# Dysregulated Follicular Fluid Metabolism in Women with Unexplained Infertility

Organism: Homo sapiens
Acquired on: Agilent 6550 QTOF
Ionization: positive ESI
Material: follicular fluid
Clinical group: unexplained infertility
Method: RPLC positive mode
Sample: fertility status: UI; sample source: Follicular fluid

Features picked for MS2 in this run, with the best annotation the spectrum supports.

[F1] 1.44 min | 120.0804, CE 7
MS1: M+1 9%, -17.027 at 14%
strong (>30%): 120.0803 [precursor]
medium (5-30%): 103.0535 [C8H7+]
weak (<5%): 104.0561 102.0448
Call: Ion formula C8H10N+; adduct and structure open.

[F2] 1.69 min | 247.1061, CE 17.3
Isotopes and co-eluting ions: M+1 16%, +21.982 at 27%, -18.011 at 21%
strong (>30%): 159.0900 [C10H11N2+] 188.0688 [C11H10NO2+] 130.0645 [C9H8N+] 201.0997
medium (5-30%): 146.0592 [C9H8NO+] 132.0785 170.0598 [C11H8NO+] 187.0863 [C11H11N2O+] 189.0719 160.0926 160.0742 [C10H10NO+] 200.0912 205.0989 143.0717 188.8788 114.9718 115.0537 [C9H7+] 123.1140
Call: Tentative: N-Acetyltryptophan (C13H14N2O3, [M+H]+), N(C(C)=O)C(Cc1c[nH]c2ccccc12)C(=O)O, or a close isomer. Class: Organic acids and derivatives > Carboxylic acids and derivatives.

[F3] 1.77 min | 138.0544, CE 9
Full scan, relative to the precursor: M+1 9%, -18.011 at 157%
strong (>30%): 120.0435 [C7H6NO+] 138.0545 [precursor]
medium (5-30%): 121.0468
Call: Ion formula C7H8NO2+; adduct and structure open.

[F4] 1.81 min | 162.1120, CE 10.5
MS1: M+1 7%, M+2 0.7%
strong (>30%): 162.1117 [precursor]
medium (5-30%): 103.0382 [C4H7O3+] 102.0907 [C5H12NO+]
weak (<5%): 104.0419 103.0920 144.1024
Call: Ion formula C7H16NO3+; adduct and structure open. Likely class: Organonitrogen compounds.

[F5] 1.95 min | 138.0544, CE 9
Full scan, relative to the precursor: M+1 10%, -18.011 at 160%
strong (>30%): 120.0439 [C7H6NO+] 138.0547 [precursor]
medium (5-30%): 121.0468
Call: Ion formula C7H8NO2+; adduct and structure open.

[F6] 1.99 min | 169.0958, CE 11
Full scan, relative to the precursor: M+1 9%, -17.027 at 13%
strong (>30%): 169.0958 [precursor]
medium (5-30%): 151.0858 [C8H11N2O+] 133.0748 [C8H9N2+] 111.0452 128.9645 121.0746 [C7H9N2+] 124.1169
weak (<5%): 113.0579 123.0903 [C7H11N2+] 125.0687 108.0799 [C7H10N+] 114.0544 [C5H8NO2+] 139.0718 138.0960 130.0282 126.0866 125.1038
Call: Ion formula C8H13N2O2+; adduct and structure open.
Structure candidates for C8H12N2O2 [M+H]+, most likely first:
Cc1ncc(CO)nc1C(C)O (in silico) 4%
Cc1cnc(CCO)c(CO)n1 (in silico) 4%
Cc1cnc(CC(O)CO)cn1 (in silico) 3%
none of these 89%

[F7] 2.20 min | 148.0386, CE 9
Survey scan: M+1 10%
strong (>30%): 148.0389 [precursor]
medium (5-30%): 102.0329 [C7H4N+]
weak (<5%): 130.0283 129.9890 107.0859 120.0419 129.0215 133.0157 121.0280 [C7H5O2+] 119.0857 116.0574 132.1015 103.0528
Call: Likely formula C8H5NO2 ([M+H]+, ion C8H6NO2+).
Structure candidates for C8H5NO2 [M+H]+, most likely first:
Phthalimide, O=C1N=C(O)c2ccccc21 38%
Indole-5,6-quinone, O=C1C=c2cc[nH]c2=CC1=O 12%
none of these 50%

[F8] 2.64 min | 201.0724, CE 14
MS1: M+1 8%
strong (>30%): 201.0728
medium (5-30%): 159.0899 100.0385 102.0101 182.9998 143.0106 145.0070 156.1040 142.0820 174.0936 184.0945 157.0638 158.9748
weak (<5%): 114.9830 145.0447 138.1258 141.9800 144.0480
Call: No annotation.

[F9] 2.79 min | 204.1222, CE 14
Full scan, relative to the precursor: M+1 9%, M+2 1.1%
strong (>30%): 204.1225 [precursor] 145.0490 [C6H9O4+]
medium (5-30%): 144.1012 [C7H14NO2+]
weak (<5%): 129.0769
Call: Ion formula C9H18NO4+; adduct and structure open.

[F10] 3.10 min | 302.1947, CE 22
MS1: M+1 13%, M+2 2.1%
strong (>30%): 102.0910 [C5H12NO+]
medium (5-30%): 123.1161 [C9H15+] 302.1939 [precursor]
weak (<5%): 103.0930
Call: Likely formula C15H27NO5 ([M+H]+, ion C15H28NO5+).
Structure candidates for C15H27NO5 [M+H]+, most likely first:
CC1(C)CC(OC(=O)CCC(=O)O)CC(C)(C)N1CCO 59%
CC1(C)CC(O)CC(C)(C)N1CCOC(=O)CCC(=O)O 5%
CCON1C(C)(C)CC(OC(=O)CCC(=O)O)CC1(C)C 4%
CC(O)N1C(C)(C)CC(OC(=O)CCC(=O)O)CC1(C)C 3%
none of these 29%

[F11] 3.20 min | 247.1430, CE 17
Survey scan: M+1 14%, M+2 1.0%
strong (>30%): 188.0691 [C11H10NO2+] 146.0588 [C9H8NO+]
medium (5-30%): 144.0802 [C10H10N+] 118.0637 [C8H8N+] 147.0614 143.0722
Call: Ion formula C14H19N2O2+; adduct and structure open. Likely class: Carboxylic acids and derivatives.

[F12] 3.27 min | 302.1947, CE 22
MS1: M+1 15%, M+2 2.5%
strong (>30%): 102.0909 [C5H12NO+]
medium (5-30%): 123.1159 [C9H15+] 302.1955 [precursor]
weak (<5%): 128.1071 [C7H14NO+]
Call: Likely formula C15H27NO5 ([M+H]+, ion C15H28NO5+).
Structure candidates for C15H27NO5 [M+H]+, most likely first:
CC1(C)CC(OC(=O)CCC(=O)O)CC(C)(C)N1CCO 58%
CC1(C)CC(O)CC(C)(C)N1CCOC(=O)CCC(=O)O 5%
CCON1C(C)(C)CC(OC(=O)CCC(=O)O)CC1(C)C 4%
CC(O)N1C(C)(C)CC(OC(=O)CCC(=O)O)CC1(C)C 3%
none of these 30%

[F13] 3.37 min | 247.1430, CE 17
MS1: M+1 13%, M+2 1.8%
strong (>30%): 188.0695 [C11H10NO2+] 146.0588 [C9H8NO+]
medium (5-30%): 144.0798 [C10H10N+] 118.0638 [C8H8N+] 189.0743 143.0724 147.0624
weak (<5%): 170.0597 [C11H8NO+]
Call: Ion formula C14H19N2O2+; adduct and structure open. Likely class: Carboxylic acids and derivatives.

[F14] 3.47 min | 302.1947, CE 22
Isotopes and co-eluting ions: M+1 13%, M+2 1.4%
strong (>30%): 102.0909 [C5H12NO+]
medium (5-30%): 123.1156 [C9H15+] 302.1950 [precursor]
Call: Likely formula C15H27NO5 ([M+H]+, ion C15H28NO5+).
Structure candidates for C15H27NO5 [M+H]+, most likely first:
CC1(C)CC(OC(=O)CCC(=O)O)CC(C)(C)N1CCO 57%
CC1(C)CC(O)CC(C)(C)N1CCOC(=O)CCC(=O)O 5%
CCON1C(C)(C)CC(OC(=O)CCC(=O)O)CC1(C)C 4%
CC(O)N1C(C)(C)CC(OC(=O)CCC(=O)O)CC1(C)C 3%
none of these 31%

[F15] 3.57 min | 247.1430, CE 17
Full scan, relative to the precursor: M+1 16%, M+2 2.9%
strong (>30%): 188.0693 [C11H10NO2+] 146.0588 [C9H8NO+]
medium (5-30%): 118.0644 [C8H8N+] 144.0794 [C10H10N+] 189.0736 170.0580
Call: Ion formula C14H19N2O2+; adduct and structure open. Likely class: Carboxylic acids and derivatives.

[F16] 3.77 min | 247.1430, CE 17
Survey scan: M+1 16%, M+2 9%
strong (>30%): 146.0590 [C9H8NO+] 188.0701 [C11H10NO2+]
medium (5-30%): 118.0650 [C8H8N+] 144.0795 [C10H10N+] 170.0600 [C11H8NO+] 147.0627 189.0711
weak (<5%): 143.0719
Call: Ion formula C14H19N2O2+; adduct and structure open. Likely class: Carboxylic acids and derivatives.

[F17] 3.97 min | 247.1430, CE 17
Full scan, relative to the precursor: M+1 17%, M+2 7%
strong (>30%): 146.0593 [C9H8NO+] 188.0696 [C11H10NO2+]
medium (5-30%): 144.0796 [C10H10N+] 118.0640 [C8H8N+] 170.0579 189.0717 147.0611
weak (<5%): 159.0885 129.0650 [C5H9N2O2+]
Call: Ion formula C14H19N2O2+; adduct and structure open. Likely class: Carboxylic acids and derivatives.

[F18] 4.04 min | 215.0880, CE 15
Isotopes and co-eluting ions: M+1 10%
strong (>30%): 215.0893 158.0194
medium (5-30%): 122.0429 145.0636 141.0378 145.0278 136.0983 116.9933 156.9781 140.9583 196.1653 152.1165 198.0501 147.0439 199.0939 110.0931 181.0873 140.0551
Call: Unknown.

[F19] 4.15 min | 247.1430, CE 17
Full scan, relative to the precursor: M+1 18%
strong (>30%): 146.0589 [C9H8NO+] 188.0695 [C11H10NO2+]
medium (5-30%): 144.0801 [C10H10N+] 118.0638 [C8H8N+] 142.0650 [C10H8N+] 170.0594 [C11H8NO+] 189.0709 119.0680
weak (<5%): 147.0620 171.0605
Call: Ion formula C14H19N2O2+; adduct and structure open. Likely class: Carboxylic acids and derivatives.

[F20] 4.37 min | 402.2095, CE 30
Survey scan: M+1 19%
strong (>30%): 202.1061 [C9H16NO4+] 145.0489 [C6H9O4+] 123.1166 [C9H15+]
medium (5-30%): 102.0908 [C5H12NO+] 101.0225 [C4H5O3+] 203.1090 124.1179 185.0930 105.0699 [C8H9+] 228.1304
weak (<5%): 121.0641 [C8H9O+]
Call: Likely formula C19H31NO8 ([M+H]+, ion C19H32NO8+). Likely class: Carboxylic acids and derivatives.
Structure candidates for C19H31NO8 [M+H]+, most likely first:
CC1(C)CC(OC(=O)CCC(=O)O)CC(C)(C)N1CCOC(=O)CCC(=O)O (in silico) 22%
none of these 78%

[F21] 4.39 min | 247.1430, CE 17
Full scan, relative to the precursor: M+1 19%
strong (>30%): 188.0694 [C11H10NO2+] 146.0589 [C9H8NO+]
medium (5-30%): 144.0793 [C10H10N+] 118.0645 [C8H8N+] 170.0573 189.0734 134.0662
weak (<5%): 205.0988 201.1000
Call: Ion formula C14H19N2O2+; adduct and structure open. Likely class: Carboxylic acids and derivatives.

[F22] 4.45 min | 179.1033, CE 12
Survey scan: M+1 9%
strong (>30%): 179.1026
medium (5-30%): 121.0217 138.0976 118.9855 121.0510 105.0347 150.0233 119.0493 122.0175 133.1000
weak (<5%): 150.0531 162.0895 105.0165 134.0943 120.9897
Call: Unknown.

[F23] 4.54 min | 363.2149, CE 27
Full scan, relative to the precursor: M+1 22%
strong (>30%): 121.0640 [C8H9O+] 119.0856 [C9H11+]
medium (5-30%): 107.0846 [C8H11+] 225.1263 267.1726 [C19H23O+] 109.0650 [C7H9O+] 105.0693 [C8H9+] 143.0855 [C11H11+] 159.1162 [C12H15+] 122.0659 155.0831 163.1098 [C11H15O+] 123.0797 [C8H11O+] 161.0945 [C11H13O+] 145.0986 241.1570 [C17H21O+] 175.1114 [C12H15O+] 131.0859
Call: Hydrocortisone, CC12CCC(=O)C=C1CCC1C2C(O)CC2(C)C1CCC2(O)C(=O)CO or a close isomer (C21H30O5, [M+H]+). Likely class: Steroids and steroid derivatives.
Structure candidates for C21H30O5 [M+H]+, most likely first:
Hydrocortisone, CC12CCC(=O)C=C1CCC1C2C(O)CC2(C)C1CCC2(O)C(=O)CO 39%
18-hydroxycorticosterone, CC12CCC(=O)C=C1CCC1C2C(O)CC2(CO)C(C(=O)CO)CCC12 10%
CC12CCC(=O)C=C1CCC1C2C(O)CC2(C)C1CCC21OC1(O)CO 8%
CC12CCC(=O)C=C1CCC1C3CCC(O)(C(=O)CO)C3(C)CCC12O 6%
17,19,21-Trihydroxypregn-4-ene-3,20-dione, CC12CCC3C(CCC4=CC(=O)CCC43CO)C1CCC2(O)C(=O)CO 6%
none of these 31%

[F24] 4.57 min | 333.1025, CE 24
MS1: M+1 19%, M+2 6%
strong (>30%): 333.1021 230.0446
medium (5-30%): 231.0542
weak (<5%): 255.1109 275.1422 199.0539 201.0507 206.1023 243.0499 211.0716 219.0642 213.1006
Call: No annotation.

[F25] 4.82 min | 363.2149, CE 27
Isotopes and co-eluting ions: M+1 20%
strong (>30%): 121.0635 [C8H9O+]
medium (5-30%): 109.0643 [C7H9O+] 147.1161 [C11H15+] 123.0781 281.1891 [C20H25O+] 269.1873 [C19H25O+] 267.1715 [C19H23O+] 145.0643 [C10H9O+] 161.0935 241.1569 [C17H21O+] 363.2145 [precursor] 128.0619 [C10H8+•] 105.0681 133.0609 235.1120 175.1124 119.0824 115.0527 [C9H7+]
Call: Hydrocortisone, CC12CCC(=O)C=C1CCC1C2C(O)CC2(C)C1CCC2(O)C(=O)CO or a close isomer (C21H30O5, [M+H]+). Likely class: Steroids and steroid derivatives.
Structure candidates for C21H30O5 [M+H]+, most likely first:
Hydrocortisone, CC12CCC(=O)C=C1CCC1C2C(O)CC2(C)C1CCC2(O)C(=O)CO 39%
CC12CCC(=O)C=C1CCC1(O)C2CCC2(C)C1CCC2(O)C(=O)CO 10%
18-hydroxycorticosterone, CC12CCC(=O)C=C1CCC1C2C(O)CC2(CO)C(C(=O)CO)CCC12 9%
17,19,21-Trihydroxypregn-4-ene-3,20-dione, CC12CCC3C(CCC4=CC(=O)CCC43CO)C1CCC2(O)C(=O)CO 4%
none of these 38%

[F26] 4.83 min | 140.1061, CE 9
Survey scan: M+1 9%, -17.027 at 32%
strong (>30%): 140.1064 [precursor]
medium (5-30%): 123.0794 [C8H11O+] 110.0590 [C6H8NO+] 111.0676 126.0922
weak (<5%): 112.0739 122.0958 [C8H12N+] 123.0994 113.0786 124.1115 105.0695 [C8H9+] 100.0247 124.0312 124.0846 121.0999 123.0169
Call: Ion formula C8H14NO+; adduct and structure open.

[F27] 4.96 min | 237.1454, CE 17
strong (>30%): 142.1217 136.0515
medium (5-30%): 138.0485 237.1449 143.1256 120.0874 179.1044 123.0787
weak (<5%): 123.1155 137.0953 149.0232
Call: Unknown.

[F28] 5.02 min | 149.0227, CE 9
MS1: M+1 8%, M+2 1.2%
strong (>30%): 149.0225 [precursor]
medium (5-30%): 121.0282 [C7H5O2+]
weak (<5%): 121.0628 123.0440 119.0859 117.0599 132.9675 107.0704 122.0336 134.1098 105.0676 121.0855
Call: Ion formula C8H5O3+; adduct and structure open. Possibly formed in the source.

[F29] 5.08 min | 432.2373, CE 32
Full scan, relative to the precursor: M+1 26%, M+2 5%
strong (>30%): 105.0692 [C8H9+] 121.0642 [C8H9O+]
medium (5-30%): 106.0727 111.0435 [C6H7O2+] 101.0557 133.0840 129.0536 [C6H9O3+]
weak (<5%): 107.0870
Call: Likely formula C24H30O6 ([M+NH4]+, ion C24H34NO6+).
